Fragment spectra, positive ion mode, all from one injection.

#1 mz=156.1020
mass:55.0547; I:30; ann:C4H7+
mass:57.0339; I:19; ann:C3H5O+
mass:58.0657; I:26; ann:C3H8N+
mass:67.0545; I:27; ann:C5H7+
mass:69.0340; I:9
mass:69.0702; I:240; ann:C5H9+
mass:71.0494; I:20; ann:C4H7O+
mass:81.0701; I:70; ann:C6H9+
mass:82.0654; I:24; ann:C5H8N+
mass:83.0855; I:15; ann:C6H11+
mass:90.9475; I:9
mass:93.0700; I:64; ann:C7H9+
mass:95.0855; I:191; ann:C7H11+
mass:96.0445; I:25; ann:C5H6NO+
mass:96.0808; I:34; ann:C6H10N+
mass:97.0649; I:154; ann:C6H9O+
mass:98.0601; I:16; ann:C5H8NO+
mass:98.0966; I:51; ann:C6H12N+
mass:99.0804; I:58; ann:C6H11O+
mass:108.0808; I:25; ann:C7H10N+
mass:109.0649; I:11
mass:110.0602; I:99; ann:C6H8NO+
mass:110.0714; I:53
mass:110.0964; I:143; ann:C7H12N+
mass:111.0804; I:71; ann:C7H11O+
mass:113.0967; I:12
mass:113.9639; I:14
mass:114.9643; I:12
mass:120.0805; I:18; ann:C8H10N+
mass:126.0914; I:146; ann:C7H12NO+
mass:127.0748; I:13
mass:128.1069; I:50; ann:C7H14NO+
mass:132.9589; I:9
mass:138.0914; I:334; ann:C8H12NO+
mass:139.0753; I:66; ann:C8H11O2+
mass:156.1020; I:1000; ann:C8H14NO2+ (precursor)
ID: Composition C8H14NO2+; not identified further. Eluted at 67 s.

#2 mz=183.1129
mass:51.0324; I:39
mass:75.0498; I:44
mass:82.0350; I:40
mass:82.9758; I:48
mass:110.0601; I:66; ann:C6H8NO+
mass:113.9643; I:70
mass:123.8970; I:50
mass:124.0756; I:1000; ann:C7H10NO+
mass:138.0916; I:68; ann:C8H12NO+
mass:150.9715; I:53
mass:155.9760; I:72
mass:166.0864; I:351; ann:C9H12NO2+
mass:183.1130; I:245; ann:C9H15N2O2+ (precursor)
ID: Composition C9H15N2O2+; not identified further. Eluted at 82 s.

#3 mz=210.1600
mass:95.0605; I:1000; ann:C5H7N2+
mass:112.0870; I:775; ann:C5H10N3+
mass:151.8530; I:65
mass:154.1601; I:68
mass:186.9648; I:79
mass:192.1494; I:151; ann:C11H18N3+
mass:210.1604; I:716; ann:C11H20N3O+ (precursor)
ID: Likely formula C11H19N3O ([M+H]+, ion C11H20N3O+). Class: Fatty Acyls. Eluted at 88 s.

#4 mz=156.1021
mass:55.0547; I:30; ann:C4H7+
mass:57.0339; I:23; ann:C3H5O+
mass:58.0656; I:12; ann:C3H8N+
mass:60.0448; I:12; ann:C2H6NO+
mass:67.0546; I:34; ann:C5H7+
mass:69.0702; I:235; ann:C5H9+
mass:71.0493; I:17; ann:C4H7O+
mass:81.0700; I:11; ann:C6H9+
mass:82.0654; I:39; ann:C5H8N+
mass:83.0856; I:30; ann:C6H11+
mass:86.0236; I:8
mass:93.0699; I:58; ann:C7H9+
mass:95.0855; I:191; ann:C7H11+
mass:96.0442; I:35; ann:C5H6NO+
mass:96.0808; I:33; ann:C6H10N+
mass:97.0648; I:156; ann:C6H9O+
mass:98.0601; I:8
mass:98.0964; I:61; ann:C6H12N+
mass:100.0757; I:10; ann:C5H10NO+
mass:100.1118; I:8
mass:108.0809; I:10
mass:109.0649; I:15; ann:C7H9O+
mass:110.0601; I:89; ann:C6H8NO+
mass:110.0712; I:17
mass:110.0964; I:110; ann:C7H12N+
mass:111.0805; I:69; ann:C7H11O+
mass:113.0959; I:12; ann:C7H13O+
mass:120.0808; I:17; ann:C8H10N+
mass:121.0649; I:11; ann:C8H9O+
mass:125.0836; I:8
mass:126.0914; I:158; ann:C7H12NO+
mass:127.0752; I:11; ann:C7H11O2+
mass:128.1067; I:26; ann:C7H14NO+
mass:138.0913; I:242; ann:C8H12NO+
mass:139.0754; I:90; ann:C8H11O2+
mass:156.1019; I:1000; ann:C8H14NO2+ (precursor)
ID: Composition C8H14NO2+; not identified further. Eluted at 90 s.

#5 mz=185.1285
mass:55.0547; I:140; ann:C4H7+
mass:60.0449; I:21
mass:83.0857; I:344; ann:C6H11+
mass:126.0914; I:1000; ann:C7H12NO+
mass:168.1017; I:54; ann:C9H14NO2+
mass:185.1284; I:252; ann:C9H17N2O2+ (precursor)
ID: Composition C9H17N2O2+; not identified further. Eluted at 95 s.

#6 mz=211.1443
mass:73.0828; I:52
mass:95.0607; I:77; ann:C5H7N2+
mass:96.0637; I:127
mass:98.0602; I:70; ann:C5H8NO+
mass:116.8877; I:57
mass:126.0914; I:1000; ann:C7H12NO+
mass:211.1443; I:922; ann:C11H19N2O2+ (precursor)
ID: Composition C11H19N2O2+; not identified further. Eluted at 100 s.
Structure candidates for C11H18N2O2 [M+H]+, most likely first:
  1-[3-(2-oxopyrrolidin-1-yl)propyl]pyrrolidin-2-one, O=C1CCCN1CCCN1CCCC1=O 28%
  N-[3-(2-oxopyrrolidin-1-yl)propyl]but-2-enamide, CC=CC(=O)NCCCN1CCCC1=O 4%
  not listed 68%

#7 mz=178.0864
mass:56.9652; I:81
mass:58.0656; I:70; ann:C3H8N+
mass:91.0543; I:49; ann:C7H7+
mass:117.0575; I:21
mass:118.0653; I:123; ann:C8H8N+
mass:119.0493; I:190; ann:C8H7O+
mass:132.0443; I:173; ann:C8H6NO+
mass:132.0808; I:283; ann:C9H10N+
mass:142.0647; I:59; ann:C10H8N+
mass:146.0600; I:64; ann:C9H8NO+
mass:150.0547; I:23
mass:150.0922; I:21
mass:160.0758; I:1000; ann:C10H10NO+
mass:161.0798; I:25
mass:172.9429; I:80
mass:178.0865; I:160; ann:C10H12NO2+ (precursor)
ID: Likely formula C10H11NO2 ([M+H]+, ion C10H12NO2+). Eluted at 109 s.
Structure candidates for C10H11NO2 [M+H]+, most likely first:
  3-(2-hydroxyethyl)-1,3-dihydroindol-2-one, O=C1Nc2ccccc2C1CCO 6%
  3-hydroxy-1,3,4,5-tetrahydro-1-benzazepin-2-one, O=C1Nc2ccccc2CCC1O 6%
  3a-Hydroxyfuroindoline, OC12CCOC1Nc1ccccc12 4%
  CC1c2ccccc2NC(=O)C1O (in silico) 3%
  not listed 81%

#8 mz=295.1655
mass:86.0965; I:48; ann:C5H12N+
mass:91.0543; I:53; ann:C7H7+
mass:118.9996; I:47
mass:136.0758; I:1000; ann:C8H10NO+
mass:141.0658; I:115; ann:C6H9N2O2+
mass:164.9213; I:57
mass:280.2434; I:52
mass:295.1655; I:211; ann:C15H23N2O4+ (precursor)
ID: [M+H]+ of C15H22N2O4: H-Tyr-Leu-OH, CC(C)CC(NC(=O)C(N)Cc1ccc(O)cc1)C(=O)O, or an isomer much like it. Class: Carboxylic acids and derivatives. Eluted at 110 s.
Structure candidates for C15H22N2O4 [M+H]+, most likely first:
  H-Tyr-Leu-OH, CC(C)CC(NC(=O)C(N)Cc1ccc(O)cc1)C(=O)O 39%
  H-Tyr-Ile-OH, CCC(C)C(NC(=O)C(N)Cc1ccc(O)cc1)C(=O)O 9%
  not listed 52%

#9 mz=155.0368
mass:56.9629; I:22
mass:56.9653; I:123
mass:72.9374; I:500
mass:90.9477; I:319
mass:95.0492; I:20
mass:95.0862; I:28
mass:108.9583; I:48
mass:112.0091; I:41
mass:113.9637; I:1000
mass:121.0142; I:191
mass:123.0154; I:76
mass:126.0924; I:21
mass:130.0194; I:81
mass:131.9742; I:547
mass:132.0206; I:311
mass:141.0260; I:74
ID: Not annotated. Eluted at 118 s.

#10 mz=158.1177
mass:55.0547; I:74; ann:C4H7+
mass:69.0702; I:198; ann:C5H9+
mass:70.0654; I:11
mass:83.0856; I:12
mass:84.0811; I:21
mass:95.0855; I:26; ann:C7H11+
mass:97.0076; I:49
mass:97.0648; I:525; ann:C6H9O+
mass:97.1012; I:119; ann:C7H13+
mass:106.9919; I:53
mass:112.1120; I:21; ann:C7H14N+
mass:125.0025; I:120
mass:140.1070; I:45; ann:C8H14NO+
mass:158.1176; I:1000; ann:C8H16NO2+ (precursor)
ID: Composition C8H16NO2+; not identified further. Eluted at 121 s.

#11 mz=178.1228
mass:56.9654; I:95
mass:58.0656; I:234; ann:C3H8N+
mass:91.0542; I:93; ann:C7H7+
mass:118.0654; I:44; ann:C8H8N+
mass:119.0492; I:444; ann:C8H7O+
mass:132.0809; I:60; ann:C9H10N+
mass:150.0555; I:37
mass:154.9327; I:46
mass:160.0760; I:180
mass:161.0786; I:96
mass:172.9429; I:128
mass:178.1221; I:1000; ann:C11H16NO+ (precursor)
ID: Composition C11H16NO+; not identified further. Eluted at 124 s.
Structure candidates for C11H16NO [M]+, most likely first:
  (2-formylphenyl)methyl-trimethylazanium, C[N+](C)(C)Cc1ccccc1C=O 40%
  trimethyl(phenacyl)azanium, C[N+](C)(C)CC(=O)c1ccccc1 23%
  not listed 37%

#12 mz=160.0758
mass:72.9372; I:29
mass:101.0601; I:36
mass:113.9636; I:59
mass:117.0576; I:23; ann:C8H7N+•
mass:118.0652; I:47; ann:C8H8N+
mass:118.8436; I:20
mass:131.0681; I:38
mass:132.0810; I:124; ann:C9H10N+
mass:160.0757; I:1000; ann:C10H10NO+ (precursor)
ID: Composition C10H10NO+; not identified further. Possibly formed in the source. Eluted at 127 s.

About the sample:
Source given for the study: environmental samples
Mass spectrometer: Q Exactive
Study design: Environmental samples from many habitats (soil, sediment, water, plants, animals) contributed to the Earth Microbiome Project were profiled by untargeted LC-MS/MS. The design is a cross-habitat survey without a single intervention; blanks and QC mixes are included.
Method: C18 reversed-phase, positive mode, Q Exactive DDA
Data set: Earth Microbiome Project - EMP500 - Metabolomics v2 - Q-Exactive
